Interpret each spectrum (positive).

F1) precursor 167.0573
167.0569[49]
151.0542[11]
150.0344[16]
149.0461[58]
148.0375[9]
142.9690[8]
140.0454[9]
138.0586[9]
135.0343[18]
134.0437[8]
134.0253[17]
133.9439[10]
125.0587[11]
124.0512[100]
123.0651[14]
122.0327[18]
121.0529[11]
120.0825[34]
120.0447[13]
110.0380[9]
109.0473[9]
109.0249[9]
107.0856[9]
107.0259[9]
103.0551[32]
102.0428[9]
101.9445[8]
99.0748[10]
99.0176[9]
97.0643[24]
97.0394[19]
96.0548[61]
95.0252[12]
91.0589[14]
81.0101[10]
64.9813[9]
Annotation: Ion C6H7N4O2+, likely [M+H]+ of C6H6N4O2; structure open. Estimated probability 0.92. RT = 0.5 min.
Fragment ions: 81.0101: C3HN2O+ (C3H6N2O lost) | 95.0252: C4H3N2O+ (C2H4N2O lost) | 96.0548: C4H6N3+ (C2HNO2 lost) | 97.0394: C4H5N2O+ (C2H2N2O lost) | 99.0176: C3H3N2O2+ (C3H4N2 lost) | 123.0651: C5H7N4+ (CO2 lost) | 124.0512: C5H6N3O+ (HNCO lost) | 140.0454: C5H6N3O2+ (HCN lost) | 149.0461: C6H5N4O+ (H2O lost) | 167.0569: C6H7N4O2+ (precursor)
Structure candidates for C6H6N4O2 [M+H]+, most likely first: 1-Methylxanthine, Cn1c(=O)[nH]c2nc[nH]c2c1=O 0.28 | 3-Methylxanthine, Cn1c(=O)[nH]c(=O)c2[nH]cnc21 0.16 | 7-Methyl-6,8-dioxypurin, Cn1c(=O)[nH]c2nc[nH]c(=O)c21 0.10 | none of these 0.46

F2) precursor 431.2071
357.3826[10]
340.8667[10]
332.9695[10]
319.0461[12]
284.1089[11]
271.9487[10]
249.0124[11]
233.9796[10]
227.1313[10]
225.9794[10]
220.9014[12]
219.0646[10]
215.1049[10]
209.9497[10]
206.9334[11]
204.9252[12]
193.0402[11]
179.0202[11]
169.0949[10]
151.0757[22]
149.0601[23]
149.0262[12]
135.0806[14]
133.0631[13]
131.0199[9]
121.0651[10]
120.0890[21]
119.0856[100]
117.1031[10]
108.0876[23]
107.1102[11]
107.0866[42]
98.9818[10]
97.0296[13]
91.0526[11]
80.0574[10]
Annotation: Composition C24H31O7+; not identified further. Estimated probability 0.91. RT = 4.9 min.
Fragment ions: 97.0296: C5H5O2+ | 107.0866: C8H11+ | 119.0856: C9H11+ | 121.0651: C8H9O+ | 135.0806: C9H11O+ | 149.0601: C9H9O2+ | 151.0757: C9H11O2+ | 179.0202: C5H7O7+ | 215.1049: C14H15O2+ | 219.0646: C12H11O4+

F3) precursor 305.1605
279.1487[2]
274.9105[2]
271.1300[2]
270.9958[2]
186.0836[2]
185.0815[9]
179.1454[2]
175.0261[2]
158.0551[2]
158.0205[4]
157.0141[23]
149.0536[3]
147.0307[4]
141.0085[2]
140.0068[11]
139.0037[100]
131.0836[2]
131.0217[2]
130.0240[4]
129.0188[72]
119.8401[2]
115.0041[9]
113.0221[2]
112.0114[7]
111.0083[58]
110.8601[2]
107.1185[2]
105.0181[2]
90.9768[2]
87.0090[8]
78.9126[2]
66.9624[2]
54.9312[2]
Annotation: Ion C14H25O7+, likely [M+H]+ of C14H24O7; structure open. Class: Carboxylic acids and derivatives. Estimated probability 0.98. RT = 5.3 min.
Fragment ions: 87.0090: C3H3O3+ | 111.0083: C5H3O3+ | 115.0041: C4H3O4+ | 129.0188: C5H5O4+ | 147.0307: C5H7O5+ | 157.0141: C6H5O5+ | 185.0815: C9H13O4+
Structure candidates for C14H24O7 [M+H]+, most likely first: CCCCOC(=O)CC(O)(CC(=O)OCC)C(=O)OCC 0.06 | 5-butoxy-3-butoxycarbonyl-3-hydroxy-5-oxopentanoic acid, CCCCOC(=O)CC(O)(CC(=O)O)C(=O)OCCCC 0.05 | 1,3-Dibutyl citrate, CCCCOC(=O)CC(O)(CC(=O)OCCCC)C(=O)O 0.05 | none of these 0.84

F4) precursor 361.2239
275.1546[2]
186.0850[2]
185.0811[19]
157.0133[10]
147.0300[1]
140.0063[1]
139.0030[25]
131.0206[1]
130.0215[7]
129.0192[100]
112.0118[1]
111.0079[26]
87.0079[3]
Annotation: Putatively Tributyl citrate (C18H32O7, [M+H]+): CCCCOC(=O)CC(O)(CC(=O)OCCCC)C(=O)OCCCC. Class: Carboxylic acids and derivatives. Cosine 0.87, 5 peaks. RT = 7.1 min.
Fragment ions: 111.0079: C5H3O3+ | 129.0192: C5H5O4+ | 157.0133: C6H5O5+ | 185.0811: C9H13O4+

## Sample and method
Source: Homo sapiens
Instrument: maXis
Method: RPLC positive mode, maXis impact HD
Material: breast milk
Project: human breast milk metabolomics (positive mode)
